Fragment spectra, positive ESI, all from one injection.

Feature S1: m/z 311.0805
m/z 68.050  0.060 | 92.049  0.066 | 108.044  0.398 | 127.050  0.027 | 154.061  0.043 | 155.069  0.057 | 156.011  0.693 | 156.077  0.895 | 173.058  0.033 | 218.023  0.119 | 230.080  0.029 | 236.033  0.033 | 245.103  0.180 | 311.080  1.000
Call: Level 2: Sulfadimethoxine | C12H14N4O4S | [M+H]+ | COc1cc(NS(=O)(=O)c2ccc(N)cc2)nc(OC)n1 Alternative with the same formula: Sulfadoxine (COc1ncnc(NS(=O)(=O)c2ccc(N)cc2)c1OC). Class: Benzenoids / Benzene and substituted derivatives. RT 218 s.
Assigned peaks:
92.049 C6H6N+
108.044 C6H6NO+
127.050 C5H7N2O2+
154.061 C6H8N3O2+
156.011 C6H6NO2S+
156.077 C6H10N3O2+
218.023 C6H8N3O4S+ loss of C6H7N
245.103 C12H13N4O2+ loss of H2O2S
311.080 precursor

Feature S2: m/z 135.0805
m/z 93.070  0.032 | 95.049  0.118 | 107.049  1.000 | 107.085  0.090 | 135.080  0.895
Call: Ion formula C9H11O+; adduct and structure open. Likely class: Phenol ethers. RT 239 s.
Assigned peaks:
95.049 C6H7O+ loss of C3H4
107.049 C7H7O+ loss of C2H4
107.085 C8H11+ loss of CO
135.080 precursor

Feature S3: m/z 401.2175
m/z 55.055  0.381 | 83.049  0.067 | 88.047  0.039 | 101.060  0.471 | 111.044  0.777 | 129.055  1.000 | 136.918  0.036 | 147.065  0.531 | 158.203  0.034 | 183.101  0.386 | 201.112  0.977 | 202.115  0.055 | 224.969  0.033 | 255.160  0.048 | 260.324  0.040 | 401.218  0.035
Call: Ion formula C20H33O8+; adduct and structure open. Likely class: Carboxylic acids and derivatives. RT 260 s.
Assigned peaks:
55.055 C4H7+
83.049 C5H7O+
101.060 C5H9O2+
111.044 C6H7O2+
129.055 C6H9O3+
147.065 C6H11O4+
183.101 C10H15O3+
201.112 C10H17O4+
255.160 C14H23O4+
401.218 precursor

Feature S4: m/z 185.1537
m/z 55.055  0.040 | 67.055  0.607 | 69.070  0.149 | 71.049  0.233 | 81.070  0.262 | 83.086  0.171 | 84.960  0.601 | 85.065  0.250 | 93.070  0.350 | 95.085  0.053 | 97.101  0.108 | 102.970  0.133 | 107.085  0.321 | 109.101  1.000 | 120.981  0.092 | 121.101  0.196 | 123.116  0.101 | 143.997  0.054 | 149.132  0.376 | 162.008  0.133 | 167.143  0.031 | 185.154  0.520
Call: Ion formula C11H21O2+; adduct and structure open. RT 260 s.
Structure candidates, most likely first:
11% undecane-2,10-dione, CC(=O)CCCCCCCC(C)=O as [M+H]+
4% 4,6-dihydroxy-9-methyldecan-2-one, CC(=O)CC(O)CC(O)CCC(C)C as [M+H-H2O]+
85% other
Assigned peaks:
67.055 C5H7+
69.070 C5H9+
71.049 C4H7O+
81.070 C6H9+
83.086 C6H11+
85.065 C5H9O+
93.070 C7H9+ loss of C4H12O2
95.085 C7H11+ loss of C4H10O2
97.101 C7H13+ loss of C4H8O2
107.085 C8H11+ loss of C3H10O2
109.101 C8H13+ loss of C3H8O2
121.101 C9H13+ loss of C2H8O2
123.116 C9H15+ loss of C2H6O2
149.132 C11H17+ loss of 2 H2O
185.154 precursor

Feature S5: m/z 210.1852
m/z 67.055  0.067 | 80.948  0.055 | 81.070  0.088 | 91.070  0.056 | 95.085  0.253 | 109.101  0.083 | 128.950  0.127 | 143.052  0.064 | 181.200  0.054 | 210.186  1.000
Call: Ion formula C13H24NO+; adduct and structure open. RT 220 s.
Assigned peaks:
67.055 C5H7+
81.070 C6H9+
95.085 C7H11+
109.101 C8H13+
210.186 precursor

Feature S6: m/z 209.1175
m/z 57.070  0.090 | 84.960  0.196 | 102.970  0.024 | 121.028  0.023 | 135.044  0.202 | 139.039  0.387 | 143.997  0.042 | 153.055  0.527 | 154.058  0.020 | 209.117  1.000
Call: Ion formula C12H17O3+; adduct and structure open. RT 268 s.
Assigned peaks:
57.070 C4H9+
121.028 C7H5O2+ loss of C5H12O
135.044 C8H7O2+ loss of C4H10O
139.039 C7H7O3+ loss of C5H10
153.055 C8H9O3+ loss of C4H8
209.117 precursor

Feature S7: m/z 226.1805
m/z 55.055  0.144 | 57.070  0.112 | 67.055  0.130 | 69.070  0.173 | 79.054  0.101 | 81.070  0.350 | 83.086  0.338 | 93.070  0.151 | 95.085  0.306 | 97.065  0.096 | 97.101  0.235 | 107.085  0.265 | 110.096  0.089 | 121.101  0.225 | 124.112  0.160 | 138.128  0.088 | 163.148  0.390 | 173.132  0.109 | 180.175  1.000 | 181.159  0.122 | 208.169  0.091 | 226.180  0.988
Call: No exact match. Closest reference: FA 13:1;O2 ([M+H-H2O]+ 227.1642), shifted by -0.9840 (+HN -O). Ion formula C13H24NO2+. Reads as O replaced by NH (such as acid to amide). The link is tentative. RT 257 s.
Assigned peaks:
55.055 C4H7+
57.070 C4H9+
67.055 C5H7+
69.070 C5H9+
79.054 C6H7+
81.070 C6H9+
83.086 C6H11+
93.070 C7H9+
95.085 C7H11+
97.065 C6H9O+
97.101 C7H13+
107.085 C8H11+
110.096 C7H12N+
121.101 C9H13+
124.112 C8H14N+
138.128 C9H16N+ loss of C4H8O2
163.148 C12H19+ loss of CH5NO2
180.175 C12H22N+ loss of CH2O2
181.159 C12H21O+ loss of CH3NO
226.180 precursor

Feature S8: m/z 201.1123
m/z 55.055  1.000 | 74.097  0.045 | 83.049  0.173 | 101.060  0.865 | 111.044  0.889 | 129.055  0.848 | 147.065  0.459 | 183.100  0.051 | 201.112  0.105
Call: Ion formula C10H17O4+; adduct and structure open. RT 235 s.
Assigned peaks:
55.055 C4H7+
83.049 C5H7O+
101.060 C5H9O2+
111.044 C6H7O2+ loss of C4H10O2
129.055 C6H9O3+ loss of C4H8O
147.065 C6H11O4+ loss of C4H6
201.112 precursor

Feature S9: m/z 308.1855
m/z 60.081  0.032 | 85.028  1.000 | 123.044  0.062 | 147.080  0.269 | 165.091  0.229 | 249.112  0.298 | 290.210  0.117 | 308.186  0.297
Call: Ion formula C17H26NO4+; adduct and structure open. RT 221 s.
Assigned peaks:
85.028 C4H5O2+
123.044 C7H7O2+
147.080 C10H11O+
165.091 C10H13O2+
249.112 C14H17O4+ loss of C3H9N
308.186 precursor

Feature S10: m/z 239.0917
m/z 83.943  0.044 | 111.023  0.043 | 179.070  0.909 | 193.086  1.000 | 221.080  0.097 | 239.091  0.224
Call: Likely formula C12H14O5 ([M+H]+, ion C12H15O5+). RT 228 s.
Structure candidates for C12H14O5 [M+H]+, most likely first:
18% 3-carboxy-4-methyl-5-propylene-2-furanpropanoic acid, CC=Cc1oc(CCC(=O)O)c(C(=O)O)c1C
4% 3,4-dimethyl-5-carboxyethyl-2-furanacrylic acid, Cc1c(C=CC(=O)O)oc(CCC(=O)O)c1C
78% other
Assigned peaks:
179.070 C10H11O3+ loss of C2H4O2
193.086 C11H13O3+ loss of CH2O2
221.080 C12H13O4+ loss of H2O
239.091 precursor

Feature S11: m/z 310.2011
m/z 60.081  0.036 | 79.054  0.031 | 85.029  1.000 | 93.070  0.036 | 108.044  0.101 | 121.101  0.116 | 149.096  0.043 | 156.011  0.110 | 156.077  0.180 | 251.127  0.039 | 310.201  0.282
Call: Fragments are those of a acylcarnitine. Mass fits CAR 10:3, C17H27NO4, as [M+H]+. RT 232 s.
Assigned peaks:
85.029 C4H5O2+
108.044 C6H6NO+
121.101 C9H13+
149.096 C10H13O+
310.201 precursor

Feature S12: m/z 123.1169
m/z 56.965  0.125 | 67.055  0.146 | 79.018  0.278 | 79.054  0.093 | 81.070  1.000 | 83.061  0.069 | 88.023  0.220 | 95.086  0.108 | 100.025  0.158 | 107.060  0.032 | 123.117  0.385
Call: Ion formula C9H15+; adduct and structure open. RT 225 s.
Assigned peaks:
67.055 C5H7+ loss of C4H8
79.054 C6H7+ loss of C3H8
81.070 C6H9+ loss of C3H6
95.086 C7H11+ loss of C2H4
123.117 precursor

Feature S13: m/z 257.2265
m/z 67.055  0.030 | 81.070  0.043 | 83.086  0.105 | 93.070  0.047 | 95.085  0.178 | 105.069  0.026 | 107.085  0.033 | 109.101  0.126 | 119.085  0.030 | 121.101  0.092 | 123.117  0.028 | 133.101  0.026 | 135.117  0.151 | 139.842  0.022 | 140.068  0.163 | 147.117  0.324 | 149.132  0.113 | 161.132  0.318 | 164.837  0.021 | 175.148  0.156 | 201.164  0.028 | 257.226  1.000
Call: Ion formula C19H29+; adduct and structure open. RT 266 s.
Structure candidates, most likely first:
17% Androstane-3,17-diol, CC12CCC3C(CCC4CC(O)CCC43C)C1CCC2O as [M+H-2H2O]+
9% CC12CCCC1C1CC=C3CC(O)CCC3(C)C1CC2 as [M+H-H2O]+
9% CC12CCCC=C1CCC1C2CCC2(C)C(O)CCC12 as [M+H-H2O]+
65% other
Assigned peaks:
67.055 C5H7+
81.070 C6H9+
83.086 C6H11+
93.070 C7H9+
95.085 C7H11+
105.069 C8H9+
107.085 C8H11+
109.101 C8H13+
119.085 C9H11+
121.101 C9H13+
123.117 C9H15+
133.101 C10H13+
135.117 C10H15+
147.117 C11H15+
149.132 C11H17+
161.132 C12H17+ loss of C7H12
175.148 C13H19+ loss of C6H10
201.164 C15H21+ loss of C4H8
257.226 precursor

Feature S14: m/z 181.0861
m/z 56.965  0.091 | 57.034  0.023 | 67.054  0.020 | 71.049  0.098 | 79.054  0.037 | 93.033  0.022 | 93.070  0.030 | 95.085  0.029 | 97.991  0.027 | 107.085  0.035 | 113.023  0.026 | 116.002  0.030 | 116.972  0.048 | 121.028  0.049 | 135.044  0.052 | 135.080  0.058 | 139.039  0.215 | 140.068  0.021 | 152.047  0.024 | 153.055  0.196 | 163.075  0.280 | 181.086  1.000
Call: Likely formula C10H12O3 ([M+H]+, ion C10H13O3+). RT 264 s.
Structure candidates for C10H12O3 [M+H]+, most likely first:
7% 1-(2,4-Dihydroxyphenyl)-1-butanone, CCCC(=O)c1ccc(O)cc1O
5% 4-hydroxy-6-[(E)-pent-1-enyl]pyran-2-one, CCCC=Cc1cc(O)cc(=O)o1
88% other
Assigned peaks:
57.034 C3H5O+
67.054 C5H7+
71.049 C4H7O+
79.054 C6H7+
93.033 C6H5O+ loss of C4H8O2
93.070 C7H9+ loss of C3H4O3
95.085 C7H11+ loss of C3H2O3
107.085 C8H11+ loss of C2H2O3
113.023 C5H5O3+ loss of C5H8
121.028 C7H5O2+ loss of C3H8O
135.044 C8H7O2+ loss of C2H6O
135.080 C9H11O+ loss of CH2O2
139.039 C7H7O3+ loss of C3H6
153.055 C8H9O3+ loss of C2H4
163.075 C10H11O2+ loss of H2O
181.086 precursor

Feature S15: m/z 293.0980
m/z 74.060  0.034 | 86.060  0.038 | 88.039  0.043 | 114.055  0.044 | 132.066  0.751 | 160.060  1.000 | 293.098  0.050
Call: Neutral formula C10H16N2O8 ([M+H]+); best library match EDTA, SMILES O=C(O)CN(CCN(CC(=O)O)CC(=O)O)CC(=O)O. RT 227 s.
Assigned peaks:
74.060 C3H8NO+
86.060 C4H8NO+
88.039 C3H6NO2+
114.055 C5H8NO2+
132.066 C5H10NO3+
160.060 C6H10NO4+ (piece *CCN(CC(=O)O)CC(=O)O)
293.098 precursor

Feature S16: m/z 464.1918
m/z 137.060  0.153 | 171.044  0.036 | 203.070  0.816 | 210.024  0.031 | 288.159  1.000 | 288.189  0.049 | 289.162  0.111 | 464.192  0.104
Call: Likely formula C23H29NO9 ([M+H]+, ion C23H30NO9+). Likely class: Organooxygen compounds. RT 224 s.
Structure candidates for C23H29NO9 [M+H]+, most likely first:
21% COc1cc(C=CC=CC(=O)N2CCCCC2)ccc1OC1OC(C(=O)O)C(O)C(O)C1O (in silico)
3% COc1ccc(C=CC=CC(=O)N2CCCCC2)cc1OC1OC(C(=O)O)C(O)C(O)C1O (in silico)
76% other
Assigned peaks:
137.060 C8H9O2+
203.070 C12H11O3+
288.159 C17H22NO3+
464.192 precursor

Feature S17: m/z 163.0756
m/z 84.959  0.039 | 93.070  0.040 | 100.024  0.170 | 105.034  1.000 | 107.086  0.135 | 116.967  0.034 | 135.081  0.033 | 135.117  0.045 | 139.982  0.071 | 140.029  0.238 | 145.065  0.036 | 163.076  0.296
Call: Ion formula C10H11O2+; adduct and structure open. RT 250 s.
Structure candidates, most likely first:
5% 3-hydroxypropyl benzoate, O=C(OCCCO)c1ccccc1 as [M+H-H2O]+
5% Benzoylacetone, CC(=O)CC(=O)c1ccccc1 as [M+H]+
4% Allyl benzoate, C=CCOC(=O)c1ccccc1 as [M+H]+
86% other
Assigned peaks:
93.070 C7H9+ loss of C3H2O2
105.034 C7H5O+ loss of C3H6O
107.086 C8H11+ loss of C2O2
163.076 precursor

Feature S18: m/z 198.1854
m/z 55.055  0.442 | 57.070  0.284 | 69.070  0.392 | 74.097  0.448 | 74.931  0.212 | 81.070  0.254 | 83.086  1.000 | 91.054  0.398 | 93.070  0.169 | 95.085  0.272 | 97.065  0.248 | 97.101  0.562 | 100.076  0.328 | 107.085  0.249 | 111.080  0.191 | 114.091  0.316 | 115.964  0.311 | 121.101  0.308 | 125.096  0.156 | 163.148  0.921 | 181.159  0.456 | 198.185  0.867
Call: Ion formula C12H24NO+; adduct and structure open. Likely class: Fatty Acyls. RT 258 s.
Structure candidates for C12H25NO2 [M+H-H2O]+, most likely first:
7% 3-hydroxydodecanamide, CCCCCCCCCC(O)CC(N)=O
3% CCCCCCC(O)CCCCC(N)=O (in silico)
90% other
Assigned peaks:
55.055 C4H7+
57.070 C4H9+
69.070 C5H9+
74.097 C4H12N+
81.070 C6H9+
83.086 C6H11+
91.054 C7H7+
93.070 C7H9+
95.085 C7H11+
97.065 C6H9O+
97.101 C7H13+
100.076 C5H10NO+ loss of C7H14
107.085 C8H11+ loss of C4H13NO
111.080 C7H11O+ loss of C5H13N
114.091 C6H12NO+ loss of C6H12
121.101 C9H13+ loss of C3H11NO
125.096 C8H13O+ loss of C4H11N
163.148 C12H19+ loss of H2O + NH3
181.159 C12H21O+ loss of NH3
198.185 precursor

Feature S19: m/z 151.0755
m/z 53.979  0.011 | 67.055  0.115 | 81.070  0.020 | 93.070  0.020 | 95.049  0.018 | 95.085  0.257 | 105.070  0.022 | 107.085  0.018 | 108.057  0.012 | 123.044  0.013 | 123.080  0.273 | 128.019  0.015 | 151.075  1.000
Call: Ion formula C9H11O2+; adduct and structure open. RT 256 s.
Assigned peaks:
67.055 C5H7+ loss of C4H4O2
81.070 C6H9+ loss of C3H2O2
93.070 C7H9+ loss of C2H2O2
95.049 C6H7O+ loss of C3H4O
95.085 C7H11+ loss of C2O2
105.070 C8H9+ loss of CH2O2
107.085 C8H11+ loss of CO2
123.044 C7H7O2+ loss of C2H4
123.080 C8H11O+ loss of CO
151.075 precursor

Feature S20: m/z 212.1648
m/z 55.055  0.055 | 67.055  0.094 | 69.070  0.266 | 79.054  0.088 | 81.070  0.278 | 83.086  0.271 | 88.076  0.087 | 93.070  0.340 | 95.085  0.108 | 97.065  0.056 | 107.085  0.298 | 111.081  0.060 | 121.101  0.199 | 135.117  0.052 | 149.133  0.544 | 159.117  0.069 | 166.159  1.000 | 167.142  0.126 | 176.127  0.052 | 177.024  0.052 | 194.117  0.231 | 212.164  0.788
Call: Ion formula C12H22NO2+; adduct and structure open. RT 236 s.
Assigned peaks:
55.055 C4H7+
67.055 C5H7+
69.070 C5H9+
79.054 C6H7+
81.070 C6H9+
83.086 C6H11+
88.076 C4H10NO+
93.070 C7H9+
95.085 C7H11+
97.065 C6H9O+
107.085 C8H11+
111.081 C7H11O+
121.101 C9H13+ loss of C3H9NO2
135.117 C10H15+ loss of C2H7NO2
149.133 C11H17+ loss of CH5NO2
159.117 C12H15+ loss of 2 H2O + NH3
166.159 C11H20N+ loss of CH2O2
167.142 C11H19O+ loss of CH3NO
212.164 precursor

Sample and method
Species: Homo sapiens
Instrument: Q Exactive
Study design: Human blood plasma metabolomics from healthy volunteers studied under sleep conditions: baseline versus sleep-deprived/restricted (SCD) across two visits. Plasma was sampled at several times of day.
This injection: method: C18 positive mode Q Exactive; material: blood plasma; time: Visit2; sampling clock time: 5:20; clinical group: sleep deprivation; extract: methanol-water (4:1)
Data set: ONR Primary - Human-Plasma
